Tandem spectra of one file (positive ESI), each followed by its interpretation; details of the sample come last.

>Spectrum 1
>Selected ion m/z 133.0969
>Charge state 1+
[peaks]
1. 116.071 1.000 = C5H10NO2+ (NH3 lost)
2. 87.100 0.179
3. 115.087 0.163 = C5H11N2O+ (H2O lost)
4. 133.097 0.050 = precursor
5. 86.096 0.044
6. 91.058 0.032
//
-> Ion C5H13N2O2+, likely [M+H]+ of C5H12N2O2; structure open. Observed at 0.3 min.
Possible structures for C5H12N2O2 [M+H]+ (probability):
- Ornithine, NCCCC(N)C(=O)O (49%)
- other (51%)

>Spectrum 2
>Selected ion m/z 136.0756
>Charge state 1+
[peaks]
1. 91.054 1.000 = C7H7+ (CH3NO lost)
2. 136.076 0.784 = precursor
3. 119.049 0.620 = C8H7O+ (NH3 lost)
4. 131.019 0.048
5. 118.065 0.045 = C8H8N+ (H2O lost)
6. 107.049 0.030
//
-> Ion formula C8H10NO+; adduct and structure open. Possibly formed in the source. Observed at 0.4 min.

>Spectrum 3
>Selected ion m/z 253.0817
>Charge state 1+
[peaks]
1. 253.082 1.000 = precursor
2. 235.071 0.795 = C11H11N2O4+ (H2O lost)
3. 139.050 0.372 = C6H7N2O2+
4. 121.040 0.210 = C6H5N2O+
5. 120.081 0.192 = C8H10N+
6. 217.061 0.142 = C11H9N2O3+ (2 H2O lost)
7. 136.076 0.056 = C8H10NO+
8. 191.081 0.026
//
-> Ion C11H13N2O5+, likely [M+H]+ of C11H12N2O5; structure open. Likely class: Pyridines and derivatives. Observed at 0.4 min.
Possible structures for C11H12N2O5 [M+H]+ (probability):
- O=C(O)CCCC(=O)Nc1ncccc1C(=O)O (in silico) (15%)
- other (85%)

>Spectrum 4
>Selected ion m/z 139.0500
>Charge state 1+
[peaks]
1. 121.040 1.000 = C6H5N2O+ (H2O lost)
2. 139.050 0.509 = precursor
3. 97.065 0.118
4. 111.080 0.092
5. 93.070 0.086
6. 93.045 0.077 = C5H5N2+ (CH2O2 lost)
7. 95.060 0.070 = C5H7N2+ (CO2 lost)
8. 83.049 0.035
9. 95.049 0.031
//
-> Ion formula C6H7N2O2+; adduct and structure open. Observed at 0.5 min.

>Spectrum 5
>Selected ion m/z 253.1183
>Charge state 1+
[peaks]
1. 253.118 1.000 = precursor
2. 139.050 0.783 = C6H7N2O2+
3. 235.071 0.313
4. 97.065 0.198 = C6H9O+
5. 121.040 0.164 = C6H5N2O+
6. 235.107 0.090 = C12H15N2O3+ (H2O lost)
7. 177.066 0.042 = C9H9N2O2+ (C3H8O2 lost)
8. 120.081 0.042 = C8H10N+
9. 217.061 0.038
//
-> Ion formula C12H17N2O4+; adduct and structure open. Observed at 0.5 min.

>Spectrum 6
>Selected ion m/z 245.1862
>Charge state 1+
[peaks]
1. 116.071 1.000 = C5H10NO2+
2. 182.154 0.805 = C11H20NO+ (CH5NO2 lost)
3. 227.175 0.279 = C12H23N2O2+ (H2O lost)
4. 245.186 0.161 = precursor
5. 228.159 0.147 = C12H22NO3+ (NH3 lost)
6. 125.060 0.064 = C7H9O2+
7. 111.044 0.053 = C6H7O2+
8. 125.096 0.048
9. 97.101 0.045 = C7H13+
10. 115.086 0.042 = C5H11N2O+
11. 97.065 0.039
12. 130.123 0.039
13. 153.055 0.034
//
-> Ion formula probably C12H25N2O3+. This ion alone may not settle the call. Observed at 0.8 min.

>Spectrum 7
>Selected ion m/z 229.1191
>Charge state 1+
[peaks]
1. 183.113 1.000 = C9H15N2O2+ (CH2O2 lost)
2. 84.045 0.932 = C4H6NO+
3. 118.086 0.604 = C5H12NO2+
4. 138.091 0.136 = C8H12NO+ (C2H5NO3 lost)
5. 229.121 0.116 = precursor
6. 155.118 0.090 = C8H15N2O+ (C2H2O3 lost)
7. 116.071 0.054 = C5H10NO2+
8. 86.096 0.042 = C5H12N+
9. 139.073 0.040
10. 169.086 0.035
//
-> C10H16N2O4, [M+H]+: Pyroglutamylvaline or an isomer (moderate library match). CC(C)C(NC(=O)C1CCC(=O)N1)C(=O)O. Belongs to Organic acids and derivatives > Carboxylic acids and derivatives. Observed at 0.8 min.

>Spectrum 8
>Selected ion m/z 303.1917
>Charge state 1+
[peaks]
1. 116.071 1.000 = C5H10NO2+
2. 172.060 0.327 = C7H10NO4+
3. 114.055 0.224 = C5H8NO2+
4. 115.087 0.173 = C5H11N2O+
5. 303.191 0.158 = precursor
6. 128.070 0.073 = C6H10NO2+
7. 144.066 0.050 = C6H10NO3+
8. 189.087 0.044 = C7H13N2O4+
9. 240.160 0.039
//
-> Ion C14H27N2O5+, likely [M+H]+ of C14H26N2O5; structure open. Likely class: Carboxylic acids and derivatives. Observed at 1.0 min.

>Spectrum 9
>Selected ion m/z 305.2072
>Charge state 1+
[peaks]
1. 116.071 1.000 = C5H10NO2+
2. 305.207 0.338 = precursor
3. 190.144 0.223 = C9H20NO3+
4. 172.133 0.118 = C9H18NO2+
5. 130.123 0.109 = C7H16NO+
6. 112.112 0.072 = C7H14N+
7. 115.087 0.059 = C5H11N2O+
8. 95.085 0.051 = C7H11+
9. 287.197 0.048 = C14H27N2O4+ (H2O lost)
10. 88.039 0.045 = C3H6NO2+
11. 242.175 0.034
12. 228.160 0.032
13. 269.185 0.032
14. 137.096 0.032
15. 288.180 0.031
//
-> Ion C14H29N2O5+, likely [M+H]+ of C14H28N2O5; structure open. Likely class: Carboxylic acids and derivatives. Observed at 1.1 min.

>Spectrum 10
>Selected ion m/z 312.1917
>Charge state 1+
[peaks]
1. 312.191 1.000 = precursor
2. 266.186 0.860 = C14H24N3O2+ (CH2O2 lost)
3. 110.071 0.348 = C5H8N3+
4. 221.166 0.163 = C13H21N2O+ (C2H5NO3 lost)
5. 156.076 0.104 = C6H10N3O2+
6. 95.060 0.084 = C5H7N2+
7. 248.176 0.076 = C14H22N3O+ (CH2O2 + H2O lost)
8. 251.175 0.068 = C14H23N2O2+ (CH3NO2 lost)
9. 294.180 0.048
10. 267.172 0.034
11. 133.076 0.027
//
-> Ion C15H26N3O4+, likely [M+H]+ of C15H25N3O4; structure open. Likely class: Carboxylic acids and derivatives. Observed at 1.2 min.
Possible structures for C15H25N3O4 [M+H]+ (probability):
- O=C(CCCCCCCCO)NC(Cc1cnc[nH]1)C(=O)O (in silico) (9%)
- CCCCCC1OC(O)CC1n1cnc(CC(N)C(=O)O)c1 (9%)
- CC(O)CCCCCCC(=O)NC(Cc1cnc[nH]1)C(=O)O (in silico) (3%)
- other (79%)

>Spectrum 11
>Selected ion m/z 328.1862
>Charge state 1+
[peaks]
1. 282.181 1.000 = C14H24N3O3+ (CH2O2 lost)
2. 328.186 0.959 = precursor
3. 110.071 0.522 = C5H8N3+
4. 95.060 0.170 = C5H7N2+
5. 267.170 0.070 = C14H23N2O3+ (CH3NO2 lost)
6. 156.077 0.066 = C6H10N3O2+
7. 283.165 0.063 = C14H23N2O4+ (CH3NO lost)
8. 83.060 0.060 = C4H7N2+
9. 284.197 0.046 = C14H26N3O3+ (CO2 lost)
10. 112.087 0.041 = C5H10N3+
11. 95.086 0.035
12. 254.162 0.030
//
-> Ion C15H26N3O5+, likely [M+H]+ of C15H25N3O5; structure open. Likely class: Carboxylic acids and derivatives. Observed at 1.2 min.
Possible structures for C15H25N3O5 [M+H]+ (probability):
- O=C(CCCCCCC(O)CO)NC(Cc1cnc[nH]1)C(=O)O (in silico) (11%)
- other (89%)

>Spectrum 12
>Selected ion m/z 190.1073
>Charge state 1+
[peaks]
1. 144.102 1.000 = C7H14NO2+ (CH2O2 lost)
2. 149.023 0.720
3. 172.039 0.220
4. 162.100 0.078
5. 162.112 0.074 = C7H16NO3+ (CO lost)
6. 133.028 0.061
7. 90.021 0.055
8. 165.907 0.054
//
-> Ion formula C8H16NO4+; adduct and structure open. Likely class: Carboxylic acids and derivatives. Observed at 1.5 min.

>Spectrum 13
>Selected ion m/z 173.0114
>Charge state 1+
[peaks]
1. 173.011 1.000 = precursor
2. 155.001 0.784 = C6H4ClN2O+ (H2O lost)
3. 129.021 0.189 = C5H6ClN2+ (CO2 lost)
4. 127.006 0.079 = C5H4ClN2+ (CH2O2 lost)
5. 102.010 0.041 = C4H5ClN+ (C2HNO2 lost)
//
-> Ion C6H6ClN2O2+, likely [M+H]+ of C6H5ClN2O2; structure open. Observed at 1.5 min.
Possible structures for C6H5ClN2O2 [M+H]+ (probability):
- O=C(O)C=Cc1nc[nH]c1Cl (in silico) (10%)
- other (90%)

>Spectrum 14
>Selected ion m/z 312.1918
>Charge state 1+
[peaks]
1. 312.191 1.000 = precursor
2. 266.186 0.568 = C14H24N3O2+ (CH2O2 lost)
3. 221.165 0.527 = C13H21N2O+ (C2H5NO3 lost)
4. 248.176 0.259 = C14H22N3O+ (CH2O2 + H2O lost)
5. 110.071 0.209 = C5H8N3+
6. 294.181 0.114 = C15H24N3O3+ (H2O lost)
7. 156.077 0.105 = C6H10N3O2+
8. 133.076 0.088 = C8H9N2+
9. 95.060 0.080 = C5H7N2+
10. 251.175 0.067 = C14H23N2O2+ (CH3NO2 lost)
11. 230.165 0.058 = C14H20N3+ (CH6O4 lost)
12. 139.112 0.050 = C9H15O+
13. 267.169 0.042 = C14H23N2O3+ (CH3NO lost)
14. 231.148 0.037 = C14H19N2O+ (CH7NO3 lost)
15. 107.060 0.034 = C6H7N2+
16. 83.061 0.025 = C4H7N2+
17. 131.060 0.024 = C8H7N2+
18. 220.180 0.023 = C13H22N3+ (C2H4O4 lost)
19. 148.087 0.021
20. 203.155 0.019
//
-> Ion C15H26N3O4+, likely [M+H]+ of C15H25N3O4; structure open. Likely class: Carboxylic acids and derivatives. Observed at 1.8 min.
Possible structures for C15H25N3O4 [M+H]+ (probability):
- CCCCCC1OC(O)CC1n1cnc(CC(N)C(=O)O)c1 (29%)
- O=C(CCCCCCCCO)NC(Cc1cnc[nH]1)C(=O)O (in silico) (4%)
- other (67%)

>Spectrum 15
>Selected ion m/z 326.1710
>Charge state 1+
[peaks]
1. 280.166 1.000 = C14H22N3O3+ (CH2O2 lost)
2. 326.171 0.574 = precursor
3. 110.071 0.107 = C5H8N3+
4. 262.155 0.091 = C14H20N3O2+ (CH2O2 + H2O lost)
5. 265.155 0.065 = C14H21N2O3+ (CH3NO2 lost)
6. 253.155 0.043 = C13H21N2O3+ (C2H3NO2 lost)
7. 95.060 0.037
//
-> Ion C15H24N3O5+, likely [M+H]+ of C15H23N3O5; structure open. Likely class: Carboxylic acids and derivatives. Observed at 1.8 min.
Possible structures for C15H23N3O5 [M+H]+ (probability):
- O=C(O)CCCCCCCC(=O)NC(Cc1cnc[nH]1)C(=O)O (in silico) (20%)
- other (80%)

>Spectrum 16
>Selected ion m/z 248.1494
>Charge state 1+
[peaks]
1. 142.123 1.000 = C8H16NO+
2. 188.128 0.634 = C9H18NO3+ (C2H4O2 lost)
3. 170.118 0.501 = C9H16NO2+ (C2H6O3 lost)
4. 95.086 0.277 = C7H11+
5. 146.045 0.257 = C5H8NO4+
6. 248.149 0.254 = precursor
7. 76.040 0.221 = C2H6NO2+
8. 230.139 0.211 = C11H20NO4+ (H2O lost)
9. 184.133 0.182 = C10H18NO2+ (CH2O2 + H2O lost)
10. 212.128 0.134 = C11H18NO3+ (2 H2O lost)
11. 124.112 0.091 = C8H14N+
12. 166.123 0.090 = C10H16NO+ (CH6O4 lost)
13. 202.144 0.087 = C10H20NO3+ (CH2O2 lost)
14. 128.034 0.077 = C5H6NO3+
15. 100.039 0.064 = C4H6NO2+
16. 137.096 0.060 = C9H13O+
17. 93.070 0.054 = C7H9+
18. 109.101 0.054 = C8H13+
19. 119.085 0.039
20. 102.055 0.037
21. 186.149 0.036
22. 138.128 0.036
//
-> Ion C11H22NO5+, likely [M+H]+ of C11H21NO5; structure open. Likely class: Carboxylic acids and derivatives. Observed at 2.1 min.
Possible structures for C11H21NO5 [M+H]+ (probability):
- CCCCCC(O)C(CC(=O)O)NCC(=O)O (in silico) (12%)
- CCCCC(O)CC(CC(=O)O)NCC(=O)O (in silico) (3%)
- other (85%)

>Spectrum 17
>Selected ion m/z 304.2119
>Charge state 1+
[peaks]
1. 86.096 1.000 = C5H12N+
2. 128.107 0.609 = C7H14NO+
3. 258.206 0.564 = C14H28NO3+ (CH2O2 lost)
4. 132.102 0.453 = C6H14NO2+
5. 304.214 0.294 = precursor
6. 174.112 0.250 = C8H16NO3+
7. 158.118 0.196 = C8H16NO2+
8. 268.191 0.184 = C15H26NO3+ (2 H2O lost)
9. 240.196 0.161 = C14H26NO2+ (CH2O2 + H2O lost)
10. 95.086 0.131 = C7H11+
11. 98.096 0.130 = C6H12N+
12. 144.102 0.117 = C7H14NO2+
13. 113.096 0.079 = C7H13O+
14. 222.185 0.078 = C14H24NO+ (CH6O4 lost)
15. 182.117 0.067
16. 116.107 0.056 = C6H14NO+
17. 100.112 0.048 = C6H14N+
18. 146.118 0.045 = C7H16NO2+
19. 155.106 0.044 = C9H15O2+
20. 109.101 0.044 = C8H13+
21. 88.039 0.041 = C3H6NO2+
22. 83.086 0.040
//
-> Ion C15H30NO5+, likely [M+H]+ of C15H29NO5; structure open. Likely class: Carboxylic acids and derivatives. Observed at 3.0 min.

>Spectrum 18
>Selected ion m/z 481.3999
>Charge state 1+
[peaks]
1. 481.399 1.000 = precursor
2. 140.143 0.387 = C9H18N+
3. 107.049 0.194 = C7H7O+
4. 123.117 0.136 = C9H15+
5. 342.264 0.121 = C19H36NO4+
6. 137.060 0.076 = C8H9O2+
7. 81.070 0.068 = C6H9+
8. 84.081 0.067 = C5H10N+
9. 284.173 0.066 = C14H24N2O4+•
10. 108.052 0.064
11. 463.231 0.049
12. 95.085 0.040 = C7H11+
13. 107.085 0.034 = C8H11+
14. 189.127 0.034 = C13H17O+
15. 123.080 0.031 = C8H11O+
16. 167.070 0.029 = C9H11O3+
17. 283.169 0.029
18. 190.130 0.027
19. 121.065 0.025 = C8H9O+
20. 109.101 0.025 = C8H13+
21. 95.049 0.025 = C6H7O+
22. 109.065 0.024 = C7H9O+
//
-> Ion C28H53N2O4+, likely [M+H]+ of C28H52N2O4; structure open. Likely class: Fatty Acyls. Observed at 3.6 min.
Possible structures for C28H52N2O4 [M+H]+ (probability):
- Bis(2,2,6,6-tetramethyl-4-piperidyl)sebacate, CC1(C)CC(OC(=O)CCCCCCCCC(=O)OC2CC(C)(C)NC(C)(C)C2)CC(C)(C)N1 (16%)
- CC1(C)CC(OC(=O)C(CCCCCCCC(=O)O)C2CC(C)(C)NC(C)(C)C2)CC(C)(C)N1 (4%)
- bis(2,2,4,6-tetramethylpiperidin-4-yl) decanedioate, CC1CC(C)(OC(=O)CCCCCCCCC(=O)OC2(C)CC(C)NC(C)(C)C2)CC(C)(C)N1 (3%)
- bis(2,2,6,6-tetramethylpiperidin-3-yl) decanedioate, CC1(C)CCC(OC(=O)CCCCCCCCC(=O)OC2CCC(C)(C)NC2(C)C)C(C)(C)N1 (3%)
- other (74%)

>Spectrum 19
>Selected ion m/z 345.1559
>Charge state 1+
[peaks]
1. 155.070 1.000 = C8H11O3+
2. 173.081 0.666 = C8H13O4+
3. 345.157 0.354 = precursor
4. 111.044 0.327 = C6H7O2+
5. 217.107 0.254 = C10H17O5+
6. 83.049 0.146 = C5H7O+
7. 313.107 0.117
8. 81.070 0.104 = C6H9+
9. 101.060 0.091 = C5H9O2+
10. 95.086 0.090 = C7H11+
11. 127.075 0.089 = C7H11O2+
12. 129.055 0.087 = C6H9O3+
13. 191.070 0.082
14. 109.101 0.069 = C8H13+
15. 93.070 0.061 = C7H9+
16. 83.086 0.056 = C6H11+
17. 327.257 0.054
18. 125.096 0.053
19. 217.195 0.052
20. 113.060 0.049 = C6H9O2+
21. 135.117 0.046 = C10H15+
22. 119.086 0.045 = C9H11+
//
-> Ion formula C16H25O8+; adduct and structure open. Observed at 4.1 min.

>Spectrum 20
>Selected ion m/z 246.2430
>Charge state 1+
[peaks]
1. 246.243 1.000 = precursor
2. 97.101 0.399 = C7H13+
3. 83.086 0.248 = C6H11+
4. 126.099 0.164
5. 98.104 0.155
6. 111.117 0.142 = C8H15+
7. 190.115 0.124
8. 125.096 0.078
9. 108.089 0.047
10. 84.089 0.042
11. 189.112 0.041
12. 172.105 0.033
13. 185.190 0.027 = C12H25O+ (C2H7NO lost)
14. 85.101 0.026 = C6H13+
15. 107.086 0.025 = C8H11+
16. 228.135 0.024
17. 228.233 0.022 = C14H30NO+ (H2O lost)
18. 136.084 0.021
19. 88.076 0.019 = C4H10NO+
20. 82.073 0.018
21. 81.070 0.014
22. 106.087 0.014
//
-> Ion formula C14H32NO2+; adduct and structure open. Observed at 4.2 min.

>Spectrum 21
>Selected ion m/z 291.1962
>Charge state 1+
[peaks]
1. 291.195 1.000 = precursor
2. 273.185 0.531 = C18H25O2+ (H2O lost)
3. 107.085 0.325 = C8H11+
4. 81.070 0.318 = C6H9+
5. 119.085 0.290 = C9H11+
6. 193.122 0.275
7. 95.085 0.274 = C7H11+
8. 163.112 0.267 = C11H15O+
9. 123.080 0.257 = C8H11O+
10. 93.070 0.250 = C7H9+
11. 149.096 0.240 = C10H13O+
12. 145.101 0.238 = C11H13+
13. 135.080 0.236
14. 109.065 0.221 = C7H9O+
15. 165.091 0.219
16. 161.096 0.215 = C11H13O+
17. 147.080 0.214 = C10H11O+
18. 107.049 0.184 = C7H7O+
19. 105.070 0.181 = C8H9+
20. 133.101 0.180 = C10H13+
21. 79.054 0.177 = C6H7+
22. 121.101 0.173 = C9H13+
//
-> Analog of 8-[3-oxo-2-[(E)-pent-2-enyl]cyclopenten-1-yl]octanoic acid (CCC=CCC1=C(CCCCCCCC(=O)O)CCC1=O); mass difference -2.0157, -H2. Ion C18H27O3+, neutral C18H26O3. Likely change: two fewer hydrogens (one more ring or double bond). Treat the relationship as a lead only. Observed at 4.6 min.

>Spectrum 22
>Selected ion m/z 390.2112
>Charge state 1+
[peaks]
1. 173.081 1.000 = C8H13O4+
2. 373.185 0.683 = C18H29O8+ (NH3 lost)
3. 155.070 0.410 = C8H11O3+
4. 111.044 0.248 = C6H7O2+
5. 129.054 0.121 = C6H9O3+
6. 101.060 0.082 = C5H9O2+
7. 245.138 0.071 = C12H21O5+
8. 227.128 0.058 = C12H19O4+
9. 83.049 0.049 = C5H7O+
10. 183.101 0.045 = C10H15O3+
//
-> Ion C18H32NO8+, likely [M+NH4]+ of C18H28O8; structure open. Likely class: Carboxylic acids and derivatives. Observed at 4.6 min.
Possible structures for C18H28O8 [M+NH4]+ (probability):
- O=C1CCCCC(=O)OCCOC(=O)CCCCC(=O)OCCCCO1 (in silico) (11%)
- other (89%)

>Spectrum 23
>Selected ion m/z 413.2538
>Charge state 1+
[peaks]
1. 123.117 1.000 = C9H15+
2. 125.096 0.932
3. 97.101 0.906 = C7H13+
4. 413.254 0.864 = precursor
5. 81.070 0.673 = C6H9+
6. 189.112 0.464 = C9H17O4+
7. 83.086 0.459 = C6H11+
8. 133.101 0.391 = C10H13+
9. 227.128 0.384 = C12H19O4+
10. 107.085 0.321 = C8H11+
11. 187.133 0.309 = C10H19O3+
12. 93.070 0.254 = C7H9+
13. 109.101 0.176 = C8H13+
14. 105.070 0.144 = C8H9+
15. 111.080 0.137 = C7H11O+
16. 95.085 0.137 = C7H11+
17. 79.054 0.133 = C6H7+
18. 171.101 0.120 = C9H15O3+
19. 91.054 0.111 = C7H7+
20. 151.111 0.111 = C10H15O+
21. 135.081 0.080
22. 153.091 0.079 = C9H13O2+
//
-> Ion formula probably C22H37O7+. Observed at 4.7 min.

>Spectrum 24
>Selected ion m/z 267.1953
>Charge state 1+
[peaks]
1. 267.195 1.000 = precursor
2. 151.112 0.893 = C10H15O+
3. 249.185 0.465 = C16H25O2+ (H2O lost)
4. 99.080 0.265 = C6H11O+
5. 95.085 0.235 = C7H11+
6. 133.101 0.223 = C10H13+
7. 81.070 0.216 = C6H9+
8. 137.096 0.192 = C9H13O+
9. 109.101 0.189 = C8H13+
10. 93.070 0.187 = C7H9+
11. 95.049 0.167 = C6H7O+
12. 119.085 0.148 = C9H11+
13. 83.086 0.135 = C6H11+
14. 147.117 0.130 = C11H15+
15. 107.085 0.126 = C8H11+
16. 91.054 0.126 = C7H7+
17. 79.054 0.116 = C6H7+
18. 121.101 0.111 = C9H13+
19. 105.070 0.106 = C8H9+
20. 81.034 0.097 = C5H5O+
21. 203.179 0.092
22. 221.190 0.089 = C15H25O+ (CH2O2 lost)
//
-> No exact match. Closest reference: FA 18:3;O ([M+H]+ 295.2268), shifted by -28.0313 (-C2H4). Likely C16H26O3, observed as [M+H]+. Treat the relationship as a lead only. Observed at 5.0 min.

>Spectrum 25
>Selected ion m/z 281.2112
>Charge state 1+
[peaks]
1. 81.070 1.000 = C6H9+
2. 95.086 0.992 = C7H11+
3. 281.210 0.867 = precursor
4. 83.086 0.761 = C6H11+
5. 97.101 0.704 = C7H13+
6. 109.101 0.570 = C8H13+
7. 263.201 0.532 = C17H27O2+ (H2O lost)
8. 133.101 0.451 = C10H13+
9. 121.101 0.442 = C9H13+
10. 93.070 0.422 = C7H9+
11. 107.086 0.388 = C8H11+
12. 119.086 0.382 = C9H11+
13. 151.112 0.373 = C10H15O+
14. 147.117 0.360 = C11H15+
15. 161.132 0.346 = C12H17+
16. 135.117 0.341 = C10H15+
17. 79.054 0.337 = C6H7+
18. 105.070 0.311 = C8H9+
19. 123.117 0.293 = C9H15+
20. 137.096 0.284 = C9H13O+
21. 245.227 0.271
22. 217.195 0.265 = C16H25+ (CH2O2 + H2O lost)
//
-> Level 3: related to the [M+H-H2O]+ ion of Brassylic acid, O=C(O)CCCCCCCCCCCC(=O)O, with +C4H6 (+54.0470 Da). Ion formula C17H29O3+. The link is tentative. Observed at 5.3 min.

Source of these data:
Source given for the study: Homo sapiens
Instrument: Q Exactive
Study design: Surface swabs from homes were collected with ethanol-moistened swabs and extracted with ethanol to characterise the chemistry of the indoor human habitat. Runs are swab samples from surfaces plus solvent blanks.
Setting: house
Extract: ethanol
Material: surface swab
Project: Homechem LCMS data
Keywords: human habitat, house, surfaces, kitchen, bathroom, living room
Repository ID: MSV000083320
